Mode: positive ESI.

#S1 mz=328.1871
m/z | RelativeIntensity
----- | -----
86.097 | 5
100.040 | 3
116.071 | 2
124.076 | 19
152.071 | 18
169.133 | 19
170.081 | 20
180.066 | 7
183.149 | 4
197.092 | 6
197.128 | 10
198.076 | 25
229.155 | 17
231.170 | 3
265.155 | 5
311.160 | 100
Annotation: Composition C15H26N3O5+; not identified further. Class: Carboxylic acids and derivatives. Estimated probability 0.99. Eluted at 3.4 min.
Peak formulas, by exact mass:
m/z 86.097 C5H12N+
m/z 124.076 C7H10NO+
m/z 152.071 C8H10NO2+ (C7H16N2O3 lost)
m/z 169.133 C9H17N2O+ (C6H9NO4 lost)
m/z 170.081 C8H12NO3+ (C7H14N2O2 lost)
m/z 180.066 C9H10NO3+ (C6H16N2O2 lost)
m/z 183.149 C10H19N2O+ (C5H7NO4 lost)
m/z 197.092 C9H13N2O3+ (C6H13NO2 lost)
m/z 197.128 C10H17N2O2+ (C5H9NO3 lost)
m/z 198.076 C9H12NO4+ (C6H14N2O lost)
m/z 229.155 C11H21N2O3+ (C4H5NO2 lost)
m/z 265.155 C14H21N2O3+ (CH5NO2 lost)
m/z 311.160 C15H23N2O5+ (NH3 lost)

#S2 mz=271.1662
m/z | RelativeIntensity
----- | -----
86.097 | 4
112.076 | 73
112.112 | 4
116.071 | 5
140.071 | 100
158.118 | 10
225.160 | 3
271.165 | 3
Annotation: Composition C13H23N2O4+; not identified further. Estimated probability 1.00. Eluted at 3.6 min.
Peak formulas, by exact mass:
m/z 86.097 C5H12N+ (C8H11NO4 lost)
m/z 112.076 C6H10NO+ (C7H13NO3 lost)
m/z 112.112 C7H14N+ (C6H9NO4 lost)
m/z 116.071 C5H10NO2+ (C8H13NO2 lost)
m/z 140.071 C7H10NO2+ (C6H13NO2 lost)
m/z 158.118 C8H16NO2+ (C5H7NO2 lost)
m/z 271.165 C13H23N2O4+ (precursor)

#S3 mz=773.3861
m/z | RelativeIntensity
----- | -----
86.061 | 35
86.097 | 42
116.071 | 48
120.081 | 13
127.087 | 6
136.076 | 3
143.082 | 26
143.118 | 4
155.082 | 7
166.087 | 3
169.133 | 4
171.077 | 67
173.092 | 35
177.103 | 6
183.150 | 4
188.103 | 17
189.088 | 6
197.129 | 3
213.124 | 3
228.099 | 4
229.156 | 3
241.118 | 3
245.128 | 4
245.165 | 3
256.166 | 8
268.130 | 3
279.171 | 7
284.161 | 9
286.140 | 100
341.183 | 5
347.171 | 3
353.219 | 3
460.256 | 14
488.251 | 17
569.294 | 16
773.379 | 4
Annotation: C36H53N8O11+; most likely C36H52N8O11 as [M+H]+. No structure assigned. Estimated probability 0.92. Eluted at 3.5 min.
Peak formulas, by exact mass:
m/z 86.061 C4H8NO+
m/z 86.097 C5H12N+
m/z 116.071 C5H10NO2+
m/z 120.081 C8H10N+
m/z 127.087 C6H11N2O+
m/z 143.082 C6H11N2O2+
m/z 143.118 C7H15N2O+
m/z 155.082 C7H11N2O2+
m/z 169.133 C9H17N2O+
m/z 171.077 C7H11N2O3+
m/z 173.092 C7H13N2O3+
m/z 177.103 C10H13N2O+
m/z 188.103 C7H14N3O3+
m/z 245.128 C14H17N2O2+
m/z 256.166 C12H22N3O3+
m/z 279.171 C15H23N2O3+
m/z 286.140 C12H20N3O5+
m/z 773.379 C36H53N8O11+ (precursor)

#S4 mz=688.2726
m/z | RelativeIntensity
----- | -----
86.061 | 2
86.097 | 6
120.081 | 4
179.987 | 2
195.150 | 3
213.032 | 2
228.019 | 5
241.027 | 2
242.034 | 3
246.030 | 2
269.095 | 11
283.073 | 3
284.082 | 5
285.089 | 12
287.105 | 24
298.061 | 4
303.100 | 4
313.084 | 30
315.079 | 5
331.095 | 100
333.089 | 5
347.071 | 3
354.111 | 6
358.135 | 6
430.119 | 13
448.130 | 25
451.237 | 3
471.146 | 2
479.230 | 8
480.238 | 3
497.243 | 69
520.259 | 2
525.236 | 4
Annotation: Not annotated. Eluted at 3.8 min.

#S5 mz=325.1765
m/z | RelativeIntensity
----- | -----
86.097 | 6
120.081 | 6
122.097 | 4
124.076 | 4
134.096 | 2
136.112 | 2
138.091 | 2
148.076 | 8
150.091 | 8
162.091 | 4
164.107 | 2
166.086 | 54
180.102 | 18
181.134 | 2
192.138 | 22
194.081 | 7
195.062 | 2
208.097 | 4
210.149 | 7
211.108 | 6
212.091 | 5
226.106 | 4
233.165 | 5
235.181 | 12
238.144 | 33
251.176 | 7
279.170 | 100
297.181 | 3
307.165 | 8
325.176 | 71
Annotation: C16H25N2O5+; most likely C16H24N2O5 as [M+H]+. No structure assigned. Estimated probability 0.81. Eluted at 3.7 min.
Peak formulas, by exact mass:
m/z 86.097 C5H12N+
m/z 120.081 C8H10N+
m/z 122.097 C8H12N+
m/z 124.076 C7H10NO+
m/z 148.076 C9H10NO+ (C7H15NO4 lost)
m/z 150.091 C9H12NO+ (C7H13NO4 lost)
m/z 162.091 C10H12NO+ (C6H13NO4 lost)
m/z 166.086 C9H12NO2+ (C7H13NO3 lost)
m/z 180.102 C10H14NO2+ (C6H11NO3 lost)
m/z 192.138 C12H18NO+ (C4H7NO4 lost)
m/z 194.081 C10H12NO3+ (C6H13NO2 lost)
m/z 208.097 C11H14NO3+ (C5H11NO2 lost)
m/z 210.149 C12H20NO2+ (C4H5NO3 lost)
m/z 211.108 C10H15N2O3+ (C6H10O2 lost)
m/z 212.091 C10H14NO4+ (C6H11NO lost)
m/z 233.165 C14H21N2O+ (C2H4O4 lost)
m/z 235.181 C14H23N2O+ (C2H2O4 lost)
m/z 238.144 C13H20NO3+ (C3H5NO2 lost)
m/z 251.176 C14H23N2O2+ (C2H2O3 lost)
m/z 279.170 C15H23N2O3+ (CH2O2 lost)
m/z 307.165 C16H23N2O4+ (H2O lost)
m/z 325.176 C16H25N2O5+ (precursor)

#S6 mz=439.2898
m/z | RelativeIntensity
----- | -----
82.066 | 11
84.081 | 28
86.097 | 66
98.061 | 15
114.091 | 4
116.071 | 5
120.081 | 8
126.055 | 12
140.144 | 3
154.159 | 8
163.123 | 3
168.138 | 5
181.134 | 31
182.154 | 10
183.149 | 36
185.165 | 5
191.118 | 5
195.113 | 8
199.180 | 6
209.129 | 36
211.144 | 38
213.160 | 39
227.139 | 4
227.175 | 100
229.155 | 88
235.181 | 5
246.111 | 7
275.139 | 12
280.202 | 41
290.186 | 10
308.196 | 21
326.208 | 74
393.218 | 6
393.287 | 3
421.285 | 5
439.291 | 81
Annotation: C22H39N4O5+; most likely C22H38N4O5 as [M+H]+. No structure assigned. Estimated probability 0.93. Eluted at 3.8 min.
Peak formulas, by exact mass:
m/z 82.066 C5H8N+
m/z 84.081 C5H10N+
m/z 86.097 C5H12N+
m/z 98.061 C5H8NO+
m/z 116.071 C5H10NO2+
m/z 120.081 C8H10N+
m/z 126.055 C6H8NO2+
m/z 154.159 C10H20N+
m/z 168.138 C10H18NO+
m/z 181.134 C10H17N2O+
m/z 182.154 C11H20NO+
m/z 183.149 C10H19N2O+
m/z 185.165 C10H21N2O+
m/z 191.118 C11H15N2O+
m/z 195.113 C10H15N2O2+
m/z 199.180 C11H23N2O+
m/z 209.129 C11H17N2O2+
m/z 211.144 C11H19N2O2+
m/z 213.160 C11H21N2O2+
m/z 227.175 C12H23N2O2+
m/z 229.155 C11H21N2O3+
m/z 235.181 C14H23N2O+
m/z 280.202 C15H26N3O2+ (C7H13NO3 lost)
m/z 290.186 C16H24N3O2+ (C6H15NO3 lost)
m/z 308.196 C16H26N3O3+ (C6H13NO2 lost)
m/z 326.208 C16H28N3O4+ (C6H11NO lost)
m/z 439.291 C22H39N4O5+ (precursor)

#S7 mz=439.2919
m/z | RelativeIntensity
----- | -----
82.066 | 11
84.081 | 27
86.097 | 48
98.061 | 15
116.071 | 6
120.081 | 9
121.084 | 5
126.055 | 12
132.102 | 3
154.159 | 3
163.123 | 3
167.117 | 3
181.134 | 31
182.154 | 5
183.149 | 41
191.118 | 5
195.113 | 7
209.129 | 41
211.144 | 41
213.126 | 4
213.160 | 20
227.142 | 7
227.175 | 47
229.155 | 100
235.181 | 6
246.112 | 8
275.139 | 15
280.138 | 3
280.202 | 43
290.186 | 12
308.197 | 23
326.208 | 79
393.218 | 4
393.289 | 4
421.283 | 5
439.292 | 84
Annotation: C22H39N4O5+; most likely C22H38N4O5 as [M+H]+. No structure assigned. Estimated probability 0.93. Eluted at 3.8 min.
Peak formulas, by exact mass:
m/z 82.066 C5H8N+
m/z 84.081 C5H10N+
m/z 86.097 C5H12N+
m/z 98.061 C5H8NO+
m/z 116.071 C5H10NO2+
m/z 120.081 C8H10N+
m/z 126.055 C6H8NO2+
m/z 181.134 C10H17N2O+
m/z 182.154 C11H20NO+
m/z 183.149 C10H19N2O+
m/z 191.118 C11H15N2O+
m/z 195.113 C10H15N2O2+
m/z 209.129 C11H17N2O2+
m/z 211.144 C11H19N2O2+
m/z 213.160 C11H21N2O2+
m/z 227.175 C12H23N2O2+
m/z 229.155 C11H21N2O3+
m/z 235.181 C14H23N2O+
m/z 280.202 C15H26N3O2+ (C7H13NO3 lost)
m/z 290.186 C16H24N3O2+ (C6H15NO3 lost)
m/z 308.197 C16H26N3O3+ (C6H13NO2 lost)
m/z 326.208 C16H28N3O4+ (C6H11NO lost)
m/z 421.283 C22H37N4O4+ (H2O lost)
m/z 439.292 C22H39N4O5+ (precursor)

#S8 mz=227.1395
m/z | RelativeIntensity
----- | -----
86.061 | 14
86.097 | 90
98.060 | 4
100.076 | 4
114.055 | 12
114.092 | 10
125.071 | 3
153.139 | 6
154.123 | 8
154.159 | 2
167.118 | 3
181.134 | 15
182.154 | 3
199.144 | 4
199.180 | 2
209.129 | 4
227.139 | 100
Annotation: C11H19N2O3+; most likely C11H18N2O3 as [M+H]+. No structure assigned. Class: Carboxylic acids and derivatives. Estimated probability 0.95. Eluted at 3.7 min.
Peak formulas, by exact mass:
m/z 86.061 C4H8NO+ (C7H11NO2 lost)
m/z 86.097 C5H12N+ (C6H7NO3 lost)
m/z 100.076 C5H10NO+ (C6H9NO2 lost)
m/z 114.055 C5H8NO2+ (C6H11NO lost)
m/z 114.092 C6H12NO+ (C5H7NO2 lost)
m/z 153.139 C9H17N2+ (C2H2O3 lost)
m/z 154.123 C9H16NO+ (C2H3NO2 lost)
m/z 181.134 C10H17N2O+ (CH2O2 lost)
m/z 199.144 C10H19N2O2+ (CO lost)
m/z 209.129 C11H17N2O2+ (H2O lost)
m/z 227.139 C11H19N2O3+ (precursor)
Chance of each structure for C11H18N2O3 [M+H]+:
CC(C)CC1NC(=O)C2C(O)CCN2C1=O: 27%
cyclo(L-Leu-L-4-Hyp), CC(C)CC1NC(=O)C2CC(O)CN2C1=O: 12%
cyclo(2-Hydroxy-Pro-Leu), CC(C)CC1NC(=O)C2(O)CCCN2C1=O: 9%
CCC(C)C1NC(=O)C2C(O)CCN2C1=O: 6%
CC(C)CC1N=C(O)C2CCC(O)N2C1=O: 6%
not listed: 40%

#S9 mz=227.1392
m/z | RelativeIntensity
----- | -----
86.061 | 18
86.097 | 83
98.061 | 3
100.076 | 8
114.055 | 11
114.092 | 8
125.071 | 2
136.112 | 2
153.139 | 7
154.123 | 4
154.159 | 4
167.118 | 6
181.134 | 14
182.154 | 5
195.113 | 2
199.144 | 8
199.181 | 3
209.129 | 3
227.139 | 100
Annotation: Composition C11H19N2O3+; not identified further. Class: Carboxylic acids and derivatives. Estimated probability 1.00. Eluted at 3.5 min.
Peak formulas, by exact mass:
m/z 86.061 C4H8NO+ (C7H11NO2 lost)
m/z 86.097 C5H12N+ (C6H7NO3 lost)
m/z 98.061 C5H8NO+ (C6H11NO2 lost)
m/z 100.076 C5H10NO+ (C6H9NO2 lost)
m/z 114.055 C5H8NO2+ (C6H11NO lost)
m/z 114.092 C6H12NO+ (C5H7NO2 lost)
m/z 153.139 C9H17N2+ (C2H2O3 lost)
m/z 154.123 C9H16NO+ (C2H3NO2 lost)
m/z 167.118 C9H15N2O+ (C2H4O2 lost)
m/z 181.134 C10H17N2O+ (CH2O2 lost)
m/z 199.144 C10H19N2O2+ (CO lost)
m/z 209.129 C11H17N2O2+ (H2O lost)
m/z 227.139 C11H19N2O3+ (precursor)

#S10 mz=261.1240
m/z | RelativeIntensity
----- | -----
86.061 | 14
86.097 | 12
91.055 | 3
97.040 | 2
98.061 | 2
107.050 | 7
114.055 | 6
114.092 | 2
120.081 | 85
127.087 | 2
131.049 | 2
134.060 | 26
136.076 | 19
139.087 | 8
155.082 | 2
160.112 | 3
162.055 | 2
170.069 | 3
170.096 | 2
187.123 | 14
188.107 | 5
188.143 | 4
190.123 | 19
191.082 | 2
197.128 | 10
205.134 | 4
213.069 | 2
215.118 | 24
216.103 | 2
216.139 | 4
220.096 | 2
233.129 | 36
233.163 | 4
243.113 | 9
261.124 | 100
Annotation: Composition C14H17N2O3+; not identified further. Estimated probability 1.00. Eluted at 3.8 min.
Peak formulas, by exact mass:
m/z 86.061 C4H8NO+ (C10H9NO2 lost)
m/z 86.097 C5H12N+ (C9H5NO3 lost)
m/z 107.050 C7H7O+ (C7H10N2O2 lost)
m/z 114.055 C5H8NO2+ (C9H9NO lost)
m/z 120.081 C8H10N+ (C6H7NO3 lost)
m/z 134.060 C8H8NO+ (C6H9NO2 lost)
m/z 136.076 C8H10NO+ (C6H7NO2 lost)
m/z 139.087 C7H11N2O+ (C7H6O2 lost)
m/z 187.123 C12H15N2+ (C2H2O3 lost)
m/z 188.107 C12H14NO+ (C2H3NO2 lost)
m/z 190.123 C12H16NO+ (C2HNO2 lost)
m/z 205.134 C12H17N2O+ (C2O2 lost)
m/z 215.118 C13H15N2O+ (CH2O2 lost)
m/z 233.129 C13H17N2O2+ (CO lost)
m/z 243.113 C14H15N2O2+ (H2O lost)
m/z 261.124 C14H17N2O3+ (precursor)

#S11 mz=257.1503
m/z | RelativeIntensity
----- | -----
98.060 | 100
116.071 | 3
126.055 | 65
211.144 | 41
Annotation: C12H21N2O4+; most likely C12H20N2O4 as [M+H]+. No structure assigned. Estimated probability 0.91. Eluted at 3.6 min.
Peak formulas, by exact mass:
m/z 98.060 C5H8NO+ (C7H13NO3 lost)
m/z 126.055 C6H8NO2+ (C6H13NO2 lost)
m/z 211.144 C11H19N2O2+ (CH2O2 lost)
Chance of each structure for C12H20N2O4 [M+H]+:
CCC(C)C(NC(=O)CN1CCCC1=O)C(=O)O: 16%
CCC(C)C(NC(=O)C1CCCN1C=O)C(=O)O (in silico): 12%
not listed: 72%

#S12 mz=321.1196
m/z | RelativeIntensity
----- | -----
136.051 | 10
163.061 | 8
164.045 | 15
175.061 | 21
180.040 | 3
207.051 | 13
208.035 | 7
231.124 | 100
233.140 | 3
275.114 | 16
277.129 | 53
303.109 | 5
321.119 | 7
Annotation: C14H17N4O5+; most likely C14H16N4O5 as [M+H]+. No structure assigned. Estimated probability 1.00. Eluted at 3.8 min.
Peak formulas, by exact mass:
m/z 136.051 C6H6N3O+ (C8H11NO4 lost)
m/z 163.061 C7H7N4O+ (C7H10O4 lost)
m/z 164.045 C7H6N3O2+ (C7H11NO3 lost)
m/z 175.061 C8H7N4O+ (C6H10O4 lost)
m/z 207.051 C8H7N4O3+ (C6H10O2 lost)
m/z 208.035 C8H6N3O4+ (C6H11NO lost)
m/z 231.124 C12H15N4O+ (C2H2O4 lost)
m/z 275.114 C13H15N4O3+ (CH2O2 lost)
m/z 277.129 C13H17N4O3+ (CO2 lost)
m/z 303.109 C14H15N4O4+ (H2O lost)
m/z 321.119 C14H17N4O5+ (precursor)

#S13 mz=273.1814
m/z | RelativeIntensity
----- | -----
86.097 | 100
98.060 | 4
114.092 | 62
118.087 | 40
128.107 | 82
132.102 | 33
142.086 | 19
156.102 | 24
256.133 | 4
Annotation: C13H25N2O4+; most likely C13H24N2O4 as [M+H]+. No structure assigned. Estimated probability 0.99. Eluted at 3.8 min.
Peak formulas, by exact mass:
m/z 86.097 C5H12N+ (C8H13NO4 lost)
m/z 114.092 C6H12NO+ (C7H13NO3 lost)
m/z 118.087 C5H12NO2+ (C8H13NO2 lost)
m/z 128.107 C7H14NO+ (C6H11NO3 lost)
m/z 132.102 C6H14NO2+ (C7H11NO2 lost)
m/z 142.086 C7H12NO2+ (C6H13NO2 lost)
m/z 156.102 C8H14NO2+ (C5H11NO2 lost)
Chance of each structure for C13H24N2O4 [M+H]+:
CC(=O)NC(CC(C)C)C(=O)NC(C(=O)O)C(C)C: 5%
CCC(C)C(NC(C)=O)C(=O)NC(C(=O)O)C(C)C (in silico): 5%
CC(=O)NC(C(=O)NC(CC(C)C)C(=O)O)C(C)C: 4%
not listed: 86%

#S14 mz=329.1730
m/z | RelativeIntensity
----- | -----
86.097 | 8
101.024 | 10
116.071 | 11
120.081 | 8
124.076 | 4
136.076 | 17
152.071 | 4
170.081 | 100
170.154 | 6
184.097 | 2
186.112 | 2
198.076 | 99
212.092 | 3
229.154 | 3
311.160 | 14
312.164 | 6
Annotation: C15H25N2O6+; most likely C15H24N2O6 as [M+H]+. No structure assigned. Estimated probability 0.99. Eluted at 3.6 min.
Peak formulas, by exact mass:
m/z 86.097 C5H12N+
m/z 101.024 C4H5O3+
m/z 116.071 C5H10NO2+
m/z 120.081 C8H10N+
m/z 124.076 C7H10NO+
m/z 136.076 C8H10NO+ (C7H15NO5 lost)
m/z 170.081 C8H12NO3+ (C7H13NO3 lost)
m/z 170.154 C10H20NO+ (C5H5NO5 lost)
m/z 198.076 C9H12NO4+ (C6H13NO2 lost)
m/z 311.160 C15H23N2O5+ (H2O lost)
Chance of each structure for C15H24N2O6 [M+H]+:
CCC(C)C(NC(=O)C1CCCN1C(=O)CCC(=O)O)C(=O)O (in silico): 14%
CC(C)CC(NC(=O)C1CCCN1C(=O)CCC(=O)O)C(=O)O (in silico): 6%
not listed: 80%

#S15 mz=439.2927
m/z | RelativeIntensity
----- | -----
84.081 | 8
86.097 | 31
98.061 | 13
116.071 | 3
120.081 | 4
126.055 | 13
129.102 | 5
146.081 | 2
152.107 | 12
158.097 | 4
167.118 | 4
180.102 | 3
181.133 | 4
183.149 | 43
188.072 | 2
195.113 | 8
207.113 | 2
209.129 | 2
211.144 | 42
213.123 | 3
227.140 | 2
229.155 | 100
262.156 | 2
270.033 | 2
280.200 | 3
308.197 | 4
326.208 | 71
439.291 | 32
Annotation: C22H39N4O5+; most likely C22H38N4O5 as [M+H]+. No structure assigned. Estimated probability 0.94. Eluted at 3.6 min.
Peak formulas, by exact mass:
m/z 84.081 C5H10N+
m/z 86.097 C5H12N+
m/z 98.061 C5H8NO+
m/z 126.055 C6H8NO2+
m/z 129.102 C6H13N2O+
m/z 152.107 C9H14NO+
m/z 158.097 C11H12N+
m/z 183.149 C10H19N2O+
m/z 195.113 C10H15N2O2+
m/z 211.144 C11H19N2O2+
m/z 229.155 C11H21N2O3+
m/z 308.197 C16H26N3O3+ (C6H13NO2 lost)
m/z 326.208 C16H28N3O4+ (C6H11NO lost)
m/z 439.291 C22H39N4O5+ (precursor)
Chance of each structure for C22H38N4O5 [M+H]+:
CC(C)CC(N)C(=O)N1CCCC1C(=O)N1CCCC1C(=O)NC(CC(C)C)C(=O)O: 9%
CCC(C)C(N)C(=O)N1CCCC1C(=O)N1CCCC1C(=O)NC(CC(C)C)C(=O)O (in silico): 7%
CCC(C)C(NC(=O)C1CCCN1C(=O)C1CCCN1C(=O)C(N)CC(C)C)C(=O)O (in silico): 4%
CCC(C)C(N)C(=O)N1CCCC1C(=O)N1CCCC1C(=O)NC(C(=O)O)C(C)CC (in silico): 4%
not listed: 76%

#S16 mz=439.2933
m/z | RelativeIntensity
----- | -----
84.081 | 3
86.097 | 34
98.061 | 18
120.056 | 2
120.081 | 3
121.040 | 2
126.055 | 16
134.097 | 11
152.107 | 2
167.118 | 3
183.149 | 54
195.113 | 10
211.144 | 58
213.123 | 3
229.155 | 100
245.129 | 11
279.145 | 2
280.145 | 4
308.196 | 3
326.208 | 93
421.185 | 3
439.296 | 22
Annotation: C22H39N4O5+; most likely C22H38N4O5 as [M+H]+. No structure assigned. Class: Polypeptides. Estimated probability 0.96. Eluted at 3.5 min.
Peak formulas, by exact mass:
m/z 86.097 C5H12N+
m/z 98.061 C5H8NO+
m/z 126.055 C6H8NO2+
m/z 134.097 C9H12N+
m/z 183.149 C10H19N2O+
m/z 195.113 C10H15N2O2+
m/z 211.144 C11H19N2O2+
m/z 229.155 C11H21N2O3+
m/z 326.208 C16H28N3O4+ (C6H11NO lost)
m/z 439.296 C22H39N4O5+ (precursor)
Chance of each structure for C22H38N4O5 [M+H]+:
CC(C)CC(N)C(=O)N1CCCC1C(=O)N1CCCC1C(=O)NC(CC(C)C)C(=O)O: 9%
CCC(C)C(N)C(=O)N1CCCC1C(=O)N1CCCC1C(=O)NC(CC(C)C)C(=O)O (in silico): 7%
CCC(C)C(NC(=O)C1CCCN1C(=O)C1CCCN1C(=O)C(N)CC(C)C)C(=O)O (in silico): 4%
CCC(C)C(N)C(=O)N1CCCC1C(=O)N1CCCC1C(=O)NC(C(=O)O)C(C)CC (in silico): 4%
not listed: 76%

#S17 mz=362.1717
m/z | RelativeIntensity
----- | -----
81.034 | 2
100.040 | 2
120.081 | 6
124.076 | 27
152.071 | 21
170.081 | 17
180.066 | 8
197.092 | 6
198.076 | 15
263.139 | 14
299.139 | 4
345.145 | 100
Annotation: Composition C18H24N3O5+; not identified further. Estimated probability 0.99. Eluted at 3.7 min.
Peak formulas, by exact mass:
m/z 120.081 C8H10N+
m/z 124.076 C7H10NO+
m/z 152.071 C8H10NO2+
m/z 170.081 C8H12NO3+ (C10H12N2O2 lost)
m/z 180.066 C9H10NO3+ (C9H14N2O2 lost)
m/z 197.092 C9H13N2O3+ (C9H11NO2 lost)
m/z 198.076 C9H12NO4+ (C9H12N2O lost)
m/z 263.139 C14H19N2O3+ (C4H5NO2 lost)
m/z 345.145 C18H21N2O5+ (NH3 lost)

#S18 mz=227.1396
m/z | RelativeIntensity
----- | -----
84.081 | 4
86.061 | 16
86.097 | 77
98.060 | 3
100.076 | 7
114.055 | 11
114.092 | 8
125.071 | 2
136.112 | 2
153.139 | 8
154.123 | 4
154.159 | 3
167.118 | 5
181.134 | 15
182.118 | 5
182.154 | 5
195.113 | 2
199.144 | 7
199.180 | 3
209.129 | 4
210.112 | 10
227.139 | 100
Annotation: Composition C11H19N2O3+; not identified further. Class: Carboxylic acids and derivatives. Estimated probability 1.00. Eluted at 3.6 min.
Peak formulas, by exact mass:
m/z 84.081 C5H10N+ (C6H9NO3 lost)
m/z 86.061 C4H8NO+ (C7H11NO2 lost)
m/z 86.097 C5H12N+ (C6H7NO3 lost)
m/z 100.076 C5H10NO+ (C6H9NO2 lost)
m/z 114.055 C5H8NO2+ (C6H11NO lost)
m/z 114.092 C6H12NO+ (C5H7NO2 lost)
m/z 153.139 C9H17N2+ (C2H2O3 lost)
m/z 154.123 C9H16NO+ (C2H3NO2 lost)
m/z 167.118 C9H15N2O+ (C2H4O2 lost)
m/z 181.134 C10H17N2O+ (CH2O2 lost)
m/z 182.118 C10H16NO2+ (CH3NO lost)
m/z 199.144 C10H19N2O2+ (CO lost)
m/z 209.129 C11H17N2O2+ (H2O lost)
m/z 210.112 C11H16NO3+ (NH3 lost)
m/z 227.139 C11H19N2O3+ (precursor)

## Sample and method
Source: Alteromonas
MS platform: Q Exactive
Preparation in this study: Culture extracts, PPL solid-phase extraction, with or without acidification to pH 2; Q Exactive DDA-MS/MS, native ESI with or without post-column iron addition.
Medium: iron-free medium
Extract: PPL SPE, acidified to pH 2
Method: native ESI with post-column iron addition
Genotype: wild type
Data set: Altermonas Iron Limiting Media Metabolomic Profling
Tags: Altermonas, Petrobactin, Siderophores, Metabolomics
